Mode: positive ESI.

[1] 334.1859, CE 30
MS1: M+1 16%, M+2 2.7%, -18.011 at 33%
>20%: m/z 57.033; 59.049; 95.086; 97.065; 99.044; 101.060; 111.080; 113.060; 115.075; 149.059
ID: Ion formula probably C15H28NO7+. Estimated probability 0.69. RT = 29.6 min.
Peak formulas, by exact mass: 57.033: C3H5O+ | 59.049: C3H7O+ | 95.086: C7H11+ | 97.065: C6H9O+ | 99.044: C5H7O2+ | 101.060: C5H9O2+ | 111.080: C7H11O+ | 113.060: C6H9O2+ | 115.075: C6H11O2+ | 149.059: C9H9O2+

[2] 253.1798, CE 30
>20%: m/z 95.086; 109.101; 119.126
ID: Composition C15H25O3+; not identified further. Estimated probability 0.98. RT = 29.7 min.
Peak formulas, by exact mass: 95.086: C7H11+ | 109.101: C8H13+

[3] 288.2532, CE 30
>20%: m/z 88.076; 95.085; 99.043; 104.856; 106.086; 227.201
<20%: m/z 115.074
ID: [M+H]+ of C16H33NO3: Lauryl diethanolamide, CCCCCCCCCCCC(=O)N(CCO)CCO, or an isomer much like it. Likely class: Fatty Acyls. Estimated probability 0.95. RT = 29.6 min.
Ranked candidates for C16H33NO3 [M+H]+: Lauryl diethanolamide, CCCCCCCCCCCC(=O)N(CCO)CCO, p=15% | other, p=85%
Peak formulas, by exact mass: 88.076: C4H10NO+ | 95.085: C7H11+ | 99.043: C5H7O2+ | 106.086: C4H12NO2+ | 227.201: C14H27O2+ (C2H7NO lost)

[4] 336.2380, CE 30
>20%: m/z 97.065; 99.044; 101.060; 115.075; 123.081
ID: Composition C16H34NO6+; not identified further. Estimated probability 0.98. RT = 29.7 min.
Peak formulas, by exact mass: 97.065: C6H9O+ | 99.044: C5H7O2+ | 101.060: C5H9O2+ | 115.075: C6H11O2+ | 123.081: C8H11O+

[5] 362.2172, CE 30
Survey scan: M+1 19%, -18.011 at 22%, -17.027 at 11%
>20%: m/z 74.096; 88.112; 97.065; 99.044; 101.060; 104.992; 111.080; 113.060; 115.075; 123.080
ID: Composition C17H32NO7+; not identified further. Estimated probability 0.98. RT = 29.7 min.
Peak formulas, by exact mass: 97.065: C6H9O+ | 99.044: C5H7O2+ | 101.060: C5H9O2+ | 111.080: C7H11O+ | 113.060: C6H9O2+ | 115.075: C6H11O2+ | 123.080: C8H11O+

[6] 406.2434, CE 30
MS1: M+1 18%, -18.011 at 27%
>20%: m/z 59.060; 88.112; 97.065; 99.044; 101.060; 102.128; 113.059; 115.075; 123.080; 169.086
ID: Ion formula probably C19H36NO8+. Estimated probability 0.76. RT = 30.0 min.
Peak formulas, by exact mass: 97.065: C6H9O+ | 99.044: C5H7O2+ | 101.060: C5H9O2+ | 113.059: C6H9O2+ | 115.075: C6H11O2+ | 123.080: C8H11O+ | 169.086: C9H13O3+

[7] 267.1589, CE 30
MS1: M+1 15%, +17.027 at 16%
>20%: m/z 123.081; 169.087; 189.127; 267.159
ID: Composition C15H23O4+; not identified further. Estimated probability 0.99. RT = 29.8 min.
Ranked candidates for C15H22O4 [M+H]+: CCC1C2=C(CC(C)(C)CC2=O)OC1(C)C(=O)OC, p=9% | COC(=O)C1CC=CC1C1COC2(CCCCC2)O1, p=6% | CC(=O)OCC1CC2OC1C1C3OC(C(C)C3C)C21, p=3% | other, p=82%
Peak formulas, by exact mass: 123.081: C8H11O+ | 189.127: C13H17O+ (C2H6O3 lost) | 267.159: C15H23O4+ (precursor)

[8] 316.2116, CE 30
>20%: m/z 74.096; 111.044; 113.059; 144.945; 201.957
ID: Composition C16H30NO5+; not identified further. Estimated probability 0.95. RT = 29.7 min.
Peak formulas, by exact mass: 74.096: C4H12N+ | 111.044: C6H7O2+ | 113.059: C6H9O2+

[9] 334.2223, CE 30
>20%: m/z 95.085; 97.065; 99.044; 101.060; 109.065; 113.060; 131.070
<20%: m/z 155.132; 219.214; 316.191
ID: Composition C16H32NO6+; not identified further. Estimated probability 0.95. RT = 29.9 min.
Peak formulas, by exact mass: 95.085: C7H11+ | 97.065: C6H9O+ | 99.044: C5H7O2+ | 101.060: C5H9O2+ | 109.065: C7H9O+ | 113.060: C6H9O2+ | 131.070: C6H11O3+

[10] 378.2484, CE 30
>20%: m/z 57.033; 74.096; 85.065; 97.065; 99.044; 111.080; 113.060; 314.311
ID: Composition C18H36NO7+; not identified further. Estimated probability 0.90. RT = 29.7 min.
Peak formulas, by exact mass: 57.033: C3H5O+ | 85.065: C5H9O+ | 97.065: C6H9O+ | 99.044: C5H7O2+ | 111.080: C7H11O+ | 113.060: C6H9O2+

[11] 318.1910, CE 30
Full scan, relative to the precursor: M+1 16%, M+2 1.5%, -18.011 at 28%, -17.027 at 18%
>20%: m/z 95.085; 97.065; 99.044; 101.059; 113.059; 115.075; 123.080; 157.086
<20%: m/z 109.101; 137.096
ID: Likely formula C15H24O6 ([M+NH4]+, ion C15H28NO6+). Estimated probability 0.91. RT = 30.0 min.
Peak formulas, by exact mass: 95.085: C7H11+ | 97.065: C6H9O+ | 99.044: C5H7O2+ | 101.059: C5H9O2+ | 109.101: C8H13+ | 113.059: C6H9O2+ | 115.075: C6H11O2+ | 123.080: C8H11O+ | 137.096: C9H13O+ | 157.086: C8H13O3+

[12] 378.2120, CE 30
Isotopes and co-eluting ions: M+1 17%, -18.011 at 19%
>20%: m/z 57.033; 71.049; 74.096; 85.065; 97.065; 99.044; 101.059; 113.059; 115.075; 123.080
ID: Composition C17H32NO8+; not identified further. Estimated probability 0.91. RT = 29.6 min.
Peak formulas, by exact mass: 57.033: C3H5O+ | 71.049: C4H7O+ | 85.065: C5H9O+ | 97.065: C6H9O+ | 99.044: C5H7O2+ | 101.059: C5H9O2+ | 113.059: C6H9O2+ | 115.075: C6H11O2+ | 123.080: C8H11O+

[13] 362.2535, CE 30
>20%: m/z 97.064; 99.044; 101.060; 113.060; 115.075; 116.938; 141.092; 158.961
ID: Composition C18H36NO6+; not identified further. Estimated probability 0.92. RT = 29.8 min.
Peak formulas, by exact mass: 97.064: C6H9O+ | 99.044: C5H7O2+ | 101.060: C5H9O2+ | 113.060: C6H9O2+ | 115.075: C6H11O2+ | 141.092: C8H13O2+

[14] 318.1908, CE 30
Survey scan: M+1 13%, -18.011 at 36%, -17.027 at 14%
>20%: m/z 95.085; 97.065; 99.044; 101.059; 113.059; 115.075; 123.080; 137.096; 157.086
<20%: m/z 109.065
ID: Composition C15H28NO6+; not identified further. Estimated probability 0.94. RT = 29.8 min.
Peak formulas, by exact mass: 95.085: C7H11+ | 97.065: C6H9O+ | 99.044: C5H7O2+ | 101.059: C5H9O2+ | 109.065: C7H9O+ | 113.059: C6H9O2+ | 115.075: C6H11O2+ | 123.080: C8H11O+ | 137.096: C9H13O+ | 157.086: C8H13O3+

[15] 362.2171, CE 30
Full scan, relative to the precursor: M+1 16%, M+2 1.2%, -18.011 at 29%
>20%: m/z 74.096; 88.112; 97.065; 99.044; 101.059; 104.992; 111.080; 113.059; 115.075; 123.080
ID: Composition C17H32NO7+; not identified further. Estimated probability 0.98. RT = 29.9 min.
Peak formulas, by exact mass: 97.065: C6H9O+ | 99.044: C5H7O2+ | 101.059: C5H9O2+ | 111.080: C7H11O+ | 113.059: C6H9O2+ | 115.075: C6H11O2+ | 123.080: C8H11O+

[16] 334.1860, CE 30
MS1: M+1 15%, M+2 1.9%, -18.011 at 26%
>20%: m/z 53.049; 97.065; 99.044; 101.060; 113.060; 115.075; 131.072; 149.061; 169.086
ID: Composition C15H28NO7+; not identified further. Estimated probability 0.97. RT = 30.0 min.
Peak formulas, by exact mass: 97.065: C6H9O+ | 99.044: C5H7O2+ | 101.060: C5H9O2+ | 113.060: C6H9O2+ | 115.075: C6H11O2+ | 169.086: C9H13O3+

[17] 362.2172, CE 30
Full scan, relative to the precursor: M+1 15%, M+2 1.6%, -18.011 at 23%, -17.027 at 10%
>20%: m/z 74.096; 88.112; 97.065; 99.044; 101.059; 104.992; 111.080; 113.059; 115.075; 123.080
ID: Composition C17H32NO7+; not identified further. Estimated probability 0.97. RT = 29.8 min.
Peak formulas, by exact mass: 97.065: C6H9O+ | 99.044: C5H7O2+ | 101.059: C5H9O2+ | 111.080: C7H11O+ | 113.059: C6H9O2+ | 115.075: C6H11O2+ | 123.080: C8H11O+

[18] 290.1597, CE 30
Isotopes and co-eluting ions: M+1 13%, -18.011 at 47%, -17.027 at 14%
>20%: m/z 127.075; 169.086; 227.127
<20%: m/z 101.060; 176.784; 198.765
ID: Composition C13H24NO6+; not identified further. Estimated probability 0.95. RT = 29.7 min.
Peak formulas, by exact mass: 101.060: C5H9O2+ | 127.075: C7H11O2+ | 169.086: C9H13O3+ | 227.127: C12H19O4+ (CH5NO2 lost)

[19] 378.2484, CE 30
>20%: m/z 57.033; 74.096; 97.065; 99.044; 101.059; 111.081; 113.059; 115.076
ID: Composition C18H36NO7+; not identified further. Estimated probability 0.90. RT = 29.6 min.
Peak formulas, by exact mass: 57.033: C3H5O+ | 97.065: C6H9O+ | 99.044: C5H7O2+ | 101.059: C5H9O2+ | 111.081: C7H11O+ | 113.059: C6H9O2+ | 115.076: C6H11O2+

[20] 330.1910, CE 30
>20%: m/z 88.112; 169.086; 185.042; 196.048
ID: Composition C16H28NO6+; not identified further. Estimated probability 0.91. RT = 29.9 min.
Peak formulas, by exact mass: 88.112: C5H14N+ | 169.086: C9H13O3+

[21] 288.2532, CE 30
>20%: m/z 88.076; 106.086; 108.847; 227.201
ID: [M+H]+ of C16H33NO3: Lauryl diethanolamide, CCCCCCCCCCCC(=O)N(CCO)CCO, or an isomer much like it. Likely class: Fatty Acyls. Estimated probability 0.98. RT = 29.9 min.
Ranked candidates for C16H33NO3 [M+H]+: Lauryl diethanolamide, CCCCCCCCCCCC(=O)N(CCO)CCO, p=16% | other, p=84%
Peak formulas, by exact mass: 88.076: C4H10NO+ | 106.086: C4H12NO2+ | 227.201: C14H27O2+ (C2H7NO lost)

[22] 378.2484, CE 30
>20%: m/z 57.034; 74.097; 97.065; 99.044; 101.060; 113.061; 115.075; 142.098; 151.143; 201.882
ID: Composition C18H36NO7+; not identified further. Estimated probability 0.90. RT = 29.9 min.
Peak formulas, by exact mass: 57.034: C3H5O+ | 97.065: C6H9O+ | 99.044: C5H7O2+ | 101.060: C5H9O2+ | 115.075: C6H11O2+

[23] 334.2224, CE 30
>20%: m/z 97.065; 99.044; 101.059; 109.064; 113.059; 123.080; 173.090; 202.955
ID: Composition C16H32NO6+; not identified further. Estimated probability 0.95. RT = 30.0 min.
Peak formulas, by exact mass: 97.065: C6H9O+ | 99.044: C5H7O2+ | 101.059: C5H9O2+ | 109.064: C7H9O+ | 113.059: C6H9O2+ | 123.080: C8H11O+

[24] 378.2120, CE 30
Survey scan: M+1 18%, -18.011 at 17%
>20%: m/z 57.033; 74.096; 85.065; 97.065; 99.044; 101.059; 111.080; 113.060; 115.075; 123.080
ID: Composition C17H32NO8+; not identified further. Estimated probability 0.91. RT = 29.7 min.
Peak formulas, by exact mass: 57.033: C3H5O+ | 85.065: C5H9O+ | 97.065: C6H9O+ | 99.044: C5H7O2+ | 101.059: C5H9O2+ | 111.080: C7H11O+ | 113.060: C6H9O2+ | 115.075: C6H11O2+ | 123.080: C8H11O+

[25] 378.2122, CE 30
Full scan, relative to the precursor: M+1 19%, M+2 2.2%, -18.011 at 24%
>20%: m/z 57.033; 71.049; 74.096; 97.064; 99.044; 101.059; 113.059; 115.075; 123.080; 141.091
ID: Composition C17H32NO8+; not identified further. Estimated probability 0.91. RT = 30.0 min.
Peak formulas, by exact mass: 57.033: C3H5O+ | 71.049: C4H7O+ | 97.064: C6H9O+ | 99.044: C5H7O2+ | 101.059: C5H9O2+ | 113.059: C6H9O2+ | 115.075: C6H11O2+ | 123.080: C8H11O+ | 141.091: C8H13O2+

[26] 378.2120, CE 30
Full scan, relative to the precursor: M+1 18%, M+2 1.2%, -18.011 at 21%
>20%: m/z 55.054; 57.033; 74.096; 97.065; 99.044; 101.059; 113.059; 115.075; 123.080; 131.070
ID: Composition C17H32NO8+; not identified further. Estimated probability 0.91. RT = 29.8 min.
Peak formulas, by exact mass: 55.054: C4H7+ | 57.033: C3H5O+ | 97.065: C6H9O+ | 99.044: C5H7O2+ | 101.059: C5H9O2+ | 113.059: C6H9O2+ | 115.075: C6H11O2+ | 123.080: C8H11O+ | 131.070: C6H11O3+

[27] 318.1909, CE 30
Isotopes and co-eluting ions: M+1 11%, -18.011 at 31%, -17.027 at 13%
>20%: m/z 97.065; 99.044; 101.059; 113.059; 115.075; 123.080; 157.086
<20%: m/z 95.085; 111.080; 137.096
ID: Composition C15H28NO6+; not identified further. Estimated probability 0.97. RT = 29.9 min.
Peak formulas, by exact mass: 95.085: C7H11+ | 97.065: C6H9O+ | 99.044: C5H7O2+ | 101.059: C5H9O2+ | 111.080: C7H11O+ | 113.059: C6H9O2+ | 115.075: C6H11O2+ | 123.080: C8H11O+ | 137.096: C9H13O+ | 157.086: C8H13O3+

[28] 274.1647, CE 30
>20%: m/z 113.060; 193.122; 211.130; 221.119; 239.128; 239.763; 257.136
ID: Likely formula C13H20O5 ([M+NH4]+, ion C13H24NO5+). Estimated probability 0.99. RT = 29.8 min.
Peak formulas, by exact mass: 113.060: C6H9O2+ | 193.122: C12H17O2+ (CH7NO3 lost) | 239.128: C13H19O4+ (H2O + NH3 lost)

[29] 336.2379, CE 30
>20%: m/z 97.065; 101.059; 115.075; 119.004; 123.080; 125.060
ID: Composition C16H34NO6+; not identified further. Estimated probability 0.91. RT = 29.8 min.
Peak formulas, by exact mass: 97.065: C6H9O+ | 101.059: C5H9O2+ | 115.075: C6H11O2+ | 123.080: C8H11O+ | 125.060: C7H9O2+

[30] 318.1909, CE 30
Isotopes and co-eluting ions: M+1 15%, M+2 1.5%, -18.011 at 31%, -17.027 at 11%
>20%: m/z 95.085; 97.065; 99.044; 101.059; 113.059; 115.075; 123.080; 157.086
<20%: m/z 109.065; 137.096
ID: Composition C15H28NO6+; not identified further. Estimated probability 0.94. RT = 29.7 min.
Peak formulas, by exact mass: 95.085: C7H11+ | 97.065: C6H9O+ | 99.044: C5H7O2+ | 101.059: C5H9O2+ | 109.065: C7H9O+ | 113.059: C6H9O2+ | 115.075: C6H11O2+ | 123.080: C8H11O+ | 137.096: C9H13O+ | 157.086: C8H13O3+

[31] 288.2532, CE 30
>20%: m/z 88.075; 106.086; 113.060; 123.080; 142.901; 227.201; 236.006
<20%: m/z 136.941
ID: [M+H]+ of C16H33NO3: Lauryl diethanolamide, CCCCCCCCCCCC(=O)N(CCO)CCO, or an isomer much like it. Likely class: Fatty Acyls. Estimated probability 0.93. RT = 29.8 min.
Ranked candidates for C16H33NO3 [M+H]+: Lauryl diethanolamide, CCCCCCCCCCCC(=O)N(CCO)CCO, p=15% | other, p=85%
Peak formulas, by exact mass: 88.075: C4H10NO+ | 106.086: C4H12NO2+ | 113.060: C6H9O2+ | 123.080: C8H11O+ | 227.201: C14H27O2+ (C2H7NO lost)

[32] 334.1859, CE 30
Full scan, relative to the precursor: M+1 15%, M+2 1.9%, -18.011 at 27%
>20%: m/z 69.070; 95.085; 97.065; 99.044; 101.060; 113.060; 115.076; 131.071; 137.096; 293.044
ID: Composition C15H28NO7+; not identified further. Estimated probability 0.97. RT = 29.7 min.
Peak formulas, by exact mass: 69.070: C5H9+ | 95.085: C7H11+ | 97.065: C6H9O+ | 99.044: C5H7O2+ | 101.060: C5H9O2+ | 113.060: C6H9O2+ | 115.076: C6H11O2+ | 131.071: C6H11O3+ | 137.096: C9H13O+

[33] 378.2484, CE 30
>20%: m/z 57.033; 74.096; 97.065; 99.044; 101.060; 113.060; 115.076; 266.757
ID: Composition C18H36NO7+; not identified further. Estimated probability 0.90. RT = 29.8 min.
Peak formulas, by exact mass: 57.033: C3H5O+ | 97.065: C6H9O+ | 99.044: C5H7O2+ | 101.060: C5H9O2+ | 113.060: C6H9O2+ | 115.076: C6H11O2+

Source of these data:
Organism or sample type: Caenorhabditis elegans
MS platform: Thermo Orbitrap ID-X Tribrid
Genotype: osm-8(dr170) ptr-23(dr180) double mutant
Time: day 1 adult
Material: whole worms (day 1 adults)
Medium: NGM plates with OP50, 51 mM NaCl
Method: positive mode lipidomics, C18
Sample: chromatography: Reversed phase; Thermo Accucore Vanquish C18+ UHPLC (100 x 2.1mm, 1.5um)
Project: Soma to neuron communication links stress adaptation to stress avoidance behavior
